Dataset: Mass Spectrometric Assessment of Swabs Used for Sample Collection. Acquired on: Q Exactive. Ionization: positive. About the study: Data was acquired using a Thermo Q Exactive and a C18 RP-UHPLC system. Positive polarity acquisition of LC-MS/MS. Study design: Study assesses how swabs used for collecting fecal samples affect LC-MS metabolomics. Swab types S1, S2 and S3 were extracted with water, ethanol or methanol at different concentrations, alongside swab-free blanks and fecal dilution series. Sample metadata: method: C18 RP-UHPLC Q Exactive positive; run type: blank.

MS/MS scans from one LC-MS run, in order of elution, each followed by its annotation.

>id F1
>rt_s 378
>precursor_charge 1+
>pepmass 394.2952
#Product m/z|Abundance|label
224.2010|10000|C14H26NO+
223.1933|3601|
166.1227|3203|C10H16NO+
394.2959|948|C23H40NO4+ precursor
232.2060|775|C16H26N+
107.0855|650|C8H11+
225.2036|420|
135.0802|392|
71.0856|375|
376.2829|331|
95.0855|297|
153.0915|265|
99.0804|240|
125.0962|237|
154.1227|222|
166.1615|212|
57.0701|211|
81.0701|206|
-> Tentative composition C23H40NO4+.

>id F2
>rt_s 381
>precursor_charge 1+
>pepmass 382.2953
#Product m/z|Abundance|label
382.2960|10000|C22H40NO4+ precursor
112.1122|5962|C7H14N+
86.0964|3130|C5H12N+
210.1851|2350|C13H24NO+
266.2126|2076|C16H28NO2+
71.0859|1909|C5H11+
95.0858|1444|C7H11+
99.0807|1182|C6H11O+
364.2835|1153|C22H38NO3+ (H2O lost)
154.1227|1135|C9H16NO+
211.1692|1130|C13H23O2+
126.1278|1056|C8H16N+
109.1014|912|C8H13+
81.0700|787|C6H9+
211.0944|471|
141.0910|467|C8H13O2+
250.1816|459|
240.1974|452|
172.1330|381|C9H18NO2+
85.0649|350|C5H9O+
67.0547|346|C5H7+
69.0701|346|C5H9+
248.1996|341|
83.0858|309|C6H11+
268.1913|306|C15H26NO3+
284.2227|298|C16H30NO3+ (C6H10O lost)
107.0853|295|C8H11+
125.0967|277|
57.0706|259|C4H9+
137.0967|256|C9H13O+
207.2357|238|
147.1166|229|
172.0179|225|
151.1463|212|
-> Ion formula C22H40NO4+; adduct and structure open.

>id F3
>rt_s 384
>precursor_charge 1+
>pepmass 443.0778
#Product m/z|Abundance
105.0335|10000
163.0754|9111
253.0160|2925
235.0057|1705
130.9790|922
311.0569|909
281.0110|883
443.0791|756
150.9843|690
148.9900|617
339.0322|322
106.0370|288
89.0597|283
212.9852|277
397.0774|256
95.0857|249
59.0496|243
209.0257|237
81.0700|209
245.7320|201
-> No confident match or formula.

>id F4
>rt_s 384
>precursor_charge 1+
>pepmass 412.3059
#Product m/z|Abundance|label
172.1333|10000|C9H18NO2+
412.3065|8022|C23H42NO5+ precursor
154.1227|3804|C9H16NO+
109.1014|2532|C8H13+
240.1963|2295|C14H26NO2+
95.0856|2162|C7H11+
137.0964|2128|C9H13O+
196.2061|1736|C13H26N+
81.0701|1705|C6H9+
67.0546|1516|C5H7+
222.1856|1434|C14H24NO+
368.3174|1260|C22H42NO3+ (CO2 lost)
371.1645|1017|
123.1168|856|C9H15+
69.0702|771|C5H9+
119.0856|767|C9H11+
85.1013|750|C6H13+
83.0857|712|C6H11+
376.2860|710|C23H38NO3+ (2 H2O lost)
282.2064|660|C16H28NO3+
113.0960|610|C7H13O+
348.2903|492|C22H38NO2+ (CH2O2 + H2O lost)
194.1904|301|
111.1172|285|
97.1015|278|
91.0544|278|
179.1803|248|
55.0549|238|
180.1390|230|
99.0802|224|
57.0704|204|
-> The ion is best explained as C23H42NO5+.

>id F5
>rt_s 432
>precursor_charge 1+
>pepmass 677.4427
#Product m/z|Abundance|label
677.4462|10000|C33H66NaO12+ precursor
619.4393|2028|
619.9760|416|
129.9393|272|
164.8477|259|
277.0497|257|
79.0022|240|CH3O4+
-> Likely formula C33H66O12 ([M+Na]+, ion C33H66NaO12+). Class: Carboxylic acids and derivatives. This ion alone may not settle the call.

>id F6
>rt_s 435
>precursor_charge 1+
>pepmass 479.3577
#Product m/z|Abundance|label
103.0390|10000|C4H7O3+
89.0598|5771|C4H9O2+
57.0704|5430|C4H9+
71.0859|4429|C5H11+
87.0441|3442|C4H7O2+
85.1013|2637|C6H13+
133.0860|2637|C6H13O3+
59.0496|2363|C3H7O+
103.0754|2272|C5H11O2+
131.0705|1410|C6H11O3+
147.1018|1049|C7H15O3+
147.0653|951|C6H11O4+
175.0964|735|C8H15O4+
447.3473|691|
177.1123|678|C8H17O4+
69.0702|384|
219.0052|338|
137.0005|316|
163.0962|316|
182.0596|276|
251.1492|259|
165.1124|249|
73.0651|244|
297.1552|244|
-> Likely formula C25H50O8 ([M+H]+, ion C25H51O8+).
Ranked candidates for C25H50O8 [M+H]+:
- 0.10 CCCCCCCCCCCCCOCCOCCOCCOCCOCCOCC(=O)O
- 0.04 CCCCCCCCCCCCCOC(=O)COCCOCCOCCOCCOCCO (in silico)
- 0.86 none of these

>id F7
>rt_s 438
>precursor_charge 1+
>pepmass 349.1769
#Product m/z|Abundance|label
57.0704|10000|C4H9+
71.0859|6714|C5H11+
180.9895|5986|C4H6O6P+
85.1013|3401|C6H13+
152.9949|2898|C3H6O5P+
89.0599|2260|C4H9O2+
162.9789|2179|C4H4O5P+
59.0496|1478|C3H7O+
138.0323|1157|
257.1029|970|
160.0457|849|
205.0157|834|
161.0459|781|
179.0007|737|
249.0421|702|
204.0719|696|
72.0891|447|
58.0738|444|
133.0864|437|C6H13O3+
139.0324|424|
251.0430|416|
207.0167|361|
293.0693|343|
258.1039|338|
182.0592|299|
337.0979|285|
183.0589|280|
86.1050|245|
339.0977|236|
268.9271|231|
151.0960|219|
-> Ion formula C16H30O6P+; adduct and structure open. This ion alone may not settle the call.

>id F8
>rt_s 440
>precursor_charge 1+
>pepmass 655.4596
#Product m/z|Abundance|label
103.0390|10000|C4H7O3+
89.0599|7412|C4H9O2+
71.0858|3928|C5H11+
57.0704|3630|C4H9+
133.0860|3091|C6H13O3+
85.1012|2467|C6H13+
87.0442|1174|C4H7O2+
59.0496|930|C3H7O+
73.0651|814|C4H9O+
177.1124|732|C8H17O4+
103.0753|597|C5H11O2+
428.4416|565|
185.8755|511|
-> Likely formula C33H66O12 ([M+H]+, ion C33H67O12+). Class: Carboxylic acids and derivatives.
Ranked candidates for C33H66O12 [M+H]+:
- 0.18 CCCCCCCCCCCCCOCCOCCOCCOCCOCCOCCOCCOCCOCCOCC(=O)O
- 0.82 none of these

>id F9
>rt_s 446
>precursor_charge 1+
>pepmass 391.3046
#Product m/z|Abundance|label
87.0442|10000|C4H7O2+
103.0390|9897|C4H7O3+
163.0966|9844|C7H15O4+
89.0598|9380|
57.0704|8901|C4H9+
71.0859|7515|C5H11+
59.0496|5063|C3H7O+
103.0751|4709|C5H11O2+
85.1014|4407|C6H13+
149.0233|2964|
133.0858|2568|
191.0914|1367|C8H15O5+
77.0598|1179|C3H9O2+
209.1022|901|C8H17O6+
195.1218|829|C8H19O5+
209.0144|759|
147.1022|742|C7H15O3+
107.0703|646|C4H11O3+
361.3624|636|
72.9938|477|
69.0702|471|C5H9+
-> Likely formula C21H42O6 ([M+H]+, ion C21H43O6+).
Ranked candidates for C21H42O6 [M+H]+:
- 0.18 2-[2-[2-(2-tridecoxyethoxy)ethoxy]ethoxy]acetic acid, CCCCCCCCCCCCCOCCOCCOCCOCC(=O)O
- 0.09 tridecyl 2-[2-[2-(2-hydroxyethoxy)ethoxy]ethoxy]acetate, CCCCCCCCCCCCCOC(=O)COCCOCCOCCO
- 0.73 none of these

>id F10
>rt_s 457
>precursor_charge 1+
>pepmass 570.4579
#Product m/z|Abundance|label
89.0597|10000|C4H9O2+
133.0855|5269|C6H13O3+
57.0703|3257|C4H9+
71.0858|1794|C5H11+
177.1118|1147|C8H17O4+
227.2007|914|C14H27O2+
85.1009|894|C6H13+
112.0524|724|
-> Likely formula C29H60O9 ([M+NH4]+, ion C29H64NO9+).
Ranked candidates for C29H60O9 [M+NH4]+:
- 0.54 CCCCCCCCCCCCCOCCOCCOCCOCCOCCOCCOCCOCCO
- 0.05 CC(C)CCCCCCCCCCOCCOCCOCCOCCOCCOCCOCCOCCO
- 0.04 CCCCCCCCCCCC(C)OCCOCCOCCOCCOCCOCCOCCOCCO
- 0.37 none of these

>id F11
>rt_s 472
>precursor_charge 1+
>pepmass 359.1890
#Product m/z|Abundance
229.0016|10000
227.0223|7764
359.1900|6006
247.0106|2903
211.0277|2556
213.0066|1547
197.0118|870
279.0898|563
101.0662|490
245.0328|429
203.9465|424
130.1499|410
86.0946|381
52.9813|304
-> Not annotated.

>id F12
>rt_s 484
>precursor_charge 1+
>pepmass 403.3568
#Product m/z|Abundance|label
135.1170|10000|C10H15+
275.2731|9824|C20H35+
81.0700|6797|C6H9+
95.0853|4426|C7H11+
121.1013|3682|
107.0857|3579|C8H11+
71.0858|3501|C5H11+
69.0702|2573|C5H9+
57.0703|2515|C4H9+
85.1017|1709|C6H13+
177.1642|1519|C13H21+
163.1481|1505|C12H19+
93.0701|1265|C7H9+
191.1797|1255|C14H23+
109.1011|970|C8H13+
149.1326|812|C11H17+
333.3398|800|
83.0855|687|C6H11+
276.2772|656|
69.9715|645|
57.9517|493|
-> Ion formula C27H47O2+; adduct and structure open.

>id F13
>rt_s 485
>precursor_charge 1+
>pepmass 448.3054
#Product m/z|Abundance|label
448.3049|10000|C26H42NO5+ precursor
430.2949|2261|C26H40NO4+ (H2O lost)
288.1959|1611|C18H26NO2+
278.2124|992|C17H28NO2+
306.7979|531|
275.1112|512|
244.2666|487|
65.8831|374|
71.9668|363|
-> Ion formula C26H42NO5+; adduct and structure open.
Ranked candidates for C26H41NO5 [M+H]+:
- 0.11 7-oxo-glycolithocholate, CC(CCC(=O)NCC(=O)O)C1CCC2C3C(=O)CC4CC(O)CCC4(C)C3CCC12C
- 0.89 none of these
